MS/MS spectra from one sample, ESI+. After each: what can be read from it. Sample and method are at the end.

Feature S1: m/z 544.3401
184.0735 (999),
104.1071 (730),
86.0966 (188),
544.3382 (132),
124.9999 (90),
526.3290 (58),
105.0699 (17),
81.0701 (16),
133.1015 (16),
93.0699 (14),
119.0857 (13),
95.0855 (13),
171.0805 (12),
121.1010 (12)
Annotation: Fragments are those of a lysophosphatidylcholine. Mass fits LPC 20:4, C28H50NO7P, as [M+H]+. Double-bond position and branching are not determined. It comes off at 608 s.
Peaks: 544.3382 = precursor | 526.3290 = C28H49NO6P+ | 184.0735 = C5H15NO4P+ | 124.9999 = C2H6O4P+ | 104.1071 = C5H14NO+ | 86.0966 = C5H12N+

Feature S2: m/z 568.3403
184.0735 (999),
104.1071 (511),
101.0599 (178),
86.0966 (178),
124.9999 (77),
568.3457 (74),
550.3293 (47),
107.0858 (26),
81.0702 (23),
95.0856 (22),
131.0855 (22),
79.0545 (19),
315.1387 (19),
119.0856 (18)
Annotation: Level 3: LPC 22:6 | C30H50NO7P | [M+H]+. It comes off at 607 s.
Peaks: 568.3457 = precursor | 550.3293 = C30H49NO6P+ | 184.0735 = C5H15NO4P+ | 124.9999 = C2H6O4P+ | 104.1071 = C5H14NO+ | 101.0599 = C5H9O2+ | 86.0966 = C5H12N+

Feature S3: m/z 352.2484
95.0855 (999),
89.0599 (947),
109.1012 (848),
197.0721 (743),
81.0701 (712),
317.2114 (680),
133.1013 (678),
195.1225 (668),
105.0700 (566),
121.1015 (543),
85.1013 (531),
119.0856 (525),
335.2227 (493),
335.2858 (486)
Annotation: The ion is C20H34NO4+. It comes off at 613 s.
Peaks: 335.2227 = C20H31O4+ | 317.2114 = C20H29O3+ | 133.1013 = C10H13+ | 121.1015 = C9H13+ | 119.0856 = C9H11+ | 109.1012 = C8H13+ | 105.0700 = C8H9+ | 95.0855 = C7H11+ | 85.1013 = C6H13+ | 81.0701 = C6H9+

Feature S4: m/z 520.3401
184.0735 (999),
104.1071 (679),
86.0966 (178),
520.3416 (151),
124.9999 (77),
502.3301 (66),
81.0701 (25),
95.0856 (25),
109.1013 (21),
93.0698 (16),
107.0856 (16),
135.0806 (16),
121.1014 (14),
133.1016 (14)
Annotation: Lipid: LPC 18:2 (C26H50NO7P, [M+H]+). It comes off at 608 s.
Peaks: 520.3416 = precursor | 502.3301 = C26H49NO6P+ | 184.0735 = C5H15NO4P+ | 124.9999 = C2H6O4P+ | 104.1071 = C5H14NO+ | 86.0966 = C5H12N+

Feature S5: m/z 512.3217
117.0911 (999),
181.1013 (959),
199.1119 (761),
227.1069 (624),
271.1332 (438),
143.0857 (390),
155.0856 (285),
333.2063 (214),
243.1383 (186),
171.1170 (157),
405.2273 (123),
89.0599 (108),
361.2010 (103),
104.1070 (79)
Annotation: Best ion formula, uncertain: C27H46NO8+. It comes off at 617 s.
Peaks: 333.2063 = C20H29O4+ | 271.1332 = C17H19O3+ | 243.1383 = C16H19O2+ | 227.1069 = C15H15O2+ | 199.1119 = C14H15O+ | 181.1013 = C14H13+ | 171.1170 = C13H15+ | 155.0856 = C12H11+ | 143.0857 = C11H11+ | 117.0911 = C6H13O2+ | 104.1070 = C5H14NO+

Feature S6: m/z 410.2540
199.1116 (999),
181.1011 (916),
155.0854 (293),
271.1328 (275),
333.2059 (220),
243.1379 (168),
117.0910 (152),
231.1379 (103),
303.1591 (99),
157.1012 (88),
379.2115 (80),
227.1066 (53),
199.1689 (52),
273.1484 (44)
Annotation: Ion C22H36NO6+, likely [M+NH4]+ of C22H32O6; structure open. It comes off at 609 s.
Peaks: 379.2115 = C21H31O6+ | 333.2059 = C20H29O4+ | 231.1379 = C15H19O2+ | 199.1689 = C12H23O2+ | 199.1116 = C14H15O+ | 181.1011 = C14H13+ | 157.1012 = C12H13+ | 155.0854 = C12H11+ | 117.0910 = C6H13O2+

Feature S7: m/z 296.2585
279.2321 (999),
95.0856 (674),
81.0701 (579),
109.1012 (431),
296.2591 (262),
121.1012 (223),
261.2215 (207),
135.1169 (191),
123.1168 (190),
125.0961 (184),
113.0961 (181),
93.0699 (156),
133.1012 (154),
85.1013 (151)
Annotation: The ion is C18H34NO2+. It comes off at 615 s.
Peaks: 296.2591 = precursor | 279.2321 = C18H31O2+ | 261.2215 = C18H29O+ | 135.1169 = C10H15+ | 133.1012 = C10H13+ | 125.0961 = C8H13O+ | 123.1168 = C9H15+ | 121.1012 = C9H13+ | 113.0961 = C7H13O+ | 109.1012 = C8H13+ | 95.0856 = C7H11+ | 93.0699 = C7H9+ | 85.1013 = C6H13+ | 81.0701 = C6H9+

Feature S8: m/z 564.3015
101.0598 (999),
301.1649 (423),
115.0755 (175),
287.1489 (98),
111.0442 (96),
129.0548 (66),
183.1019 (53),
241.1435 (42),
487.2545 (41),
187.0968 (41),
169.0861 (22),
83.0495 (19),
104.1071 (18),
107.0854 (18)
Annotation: Ion C26H46NO12+, likely [M+NH4]+ of C26H42O12; structure open. Likely class: Carboxylic acids and derivatives. It comes off at 605 s.
Peaks: 487.2545 = C24H39O10+ | 301.1649 = C15H25O6+ | 287.1489 = C14H23O6+ | 241.1435 = C13H21O4+ | 187.0968 = C9H15O4+ | 183.1019 = C10H15O3+ | 129.0548 = C6H9O3+ | 115.0755 = C6H11O2+ | 111.0442 = C6H7O2+ | 101.0598 = C5H9O2+

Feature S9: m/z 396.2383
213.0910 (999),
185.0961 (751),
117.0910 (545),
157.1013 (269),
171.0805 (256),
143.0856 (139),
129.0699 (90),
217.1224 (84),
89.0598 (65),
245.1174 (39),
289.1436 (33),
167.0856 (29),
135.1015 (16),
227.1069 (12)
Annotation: Ion C21H34NO6+, likely [M+NH4]+ of C21H30O6; structure open. It comes off at 605 s.
Peaks: 217.1224 = C14H17O2+ | 213.0910 = C14H13O2+ | 185.0961 = C13H13O+ | 171.0805 = C12H11O+ | 157.1013 = C12H13+ | 143.0856 = C11H11+ | 129.0699 = C10H9+ | 117.0910 = C6H13O2+

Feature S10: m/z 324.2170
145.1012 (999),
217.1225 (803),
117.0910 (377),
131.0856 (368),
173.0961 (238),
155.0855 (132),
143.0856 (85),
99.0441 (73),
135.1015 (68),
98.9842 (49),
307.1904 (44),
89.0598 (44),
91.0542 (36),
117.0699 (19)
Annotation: Ion C18H30NO4+, likely [M+NH4]+ of C18H26O4; structure open. It comes off at 613 s.
Peaks: 307.1904 = C18H27O4+ | 173.0961 = C12H13O+ | 155.0855 = C12H11+ | 145.1012 = C11H13+ | 143.0856 = C11H11+ | 135.1015 = C6H15O3+ | 131.0856 = C10H11+ | 117.0910 = C6H13O2+ | 99.0441 = C5H7O2+

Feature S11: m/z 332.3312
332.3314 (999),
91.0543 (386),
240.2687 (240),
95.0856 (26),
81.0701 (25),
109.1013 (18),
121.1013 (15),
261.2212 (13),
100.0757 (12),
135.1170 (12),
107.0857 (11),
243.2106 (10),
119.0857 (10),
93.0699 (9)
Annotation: Benzyl-dimethyl-tetradecylammonium, CCCCCCCCCCCCCC[N+](C)(C)Cc1ccccc1 or a close isomer (C23H42N, [M]+). Likely class: Benzene and substituted derivatives. It comes off at 612 s.
Peaks: 332.3314 = precursor | 240.2687 = C16H34N+ | 109.1013 = C8H13+ | 95.0856 = C7H11+ | 91.0543 = C7H7+ | 81.0701 = C6H9+
Chance of each structure for C23H42N [M]+: Benzyl-dimethyl-tetradecylammonium, CCCCCCCCCCCCCC[N+](C)(C)Cc1ccccc1: 0.94 | not listed: 0.06

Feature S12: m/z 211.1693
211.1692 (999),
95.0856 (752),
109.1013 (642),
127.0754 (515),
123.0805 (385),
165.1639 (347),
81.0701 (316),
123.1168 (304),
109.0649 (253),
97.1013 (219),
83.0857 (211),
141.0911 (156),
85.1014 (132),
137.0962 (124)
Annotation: Ion C13H23O2+, likely [M+H]+ of C13H22O2; structure open. It comes off at 612 s.
Peaks: 211.1692 = precursor | 165.1639 = C12H21+ | 141.0911 = C8H13O2+ | 137.0962 = C9H13O+ | 127.0754 = C7H11O2+ | 123.1168 = C9H15+ | 123.0805 = C8H11O+ | 109.1013 = C8H13+ | 109.0649 = C7H9O+ | 97.1013 = C7H13+ | 95.0856 = C7H11+ | 85.1014 = C6H13+ | 83.0857 = C6H11+ | 81.0701 = C6H9+

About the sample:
Source given for the study: environmental samples
Instrument: Q Exactive
Study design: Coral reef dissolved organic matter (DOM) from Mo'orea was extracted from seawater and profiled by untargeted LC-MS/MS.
Method: Q Exactive LC-MS/MS, PPL extract
Setting: coral reef, Mo'orea
Material: seawater DOM (PPL extract)
Dataset: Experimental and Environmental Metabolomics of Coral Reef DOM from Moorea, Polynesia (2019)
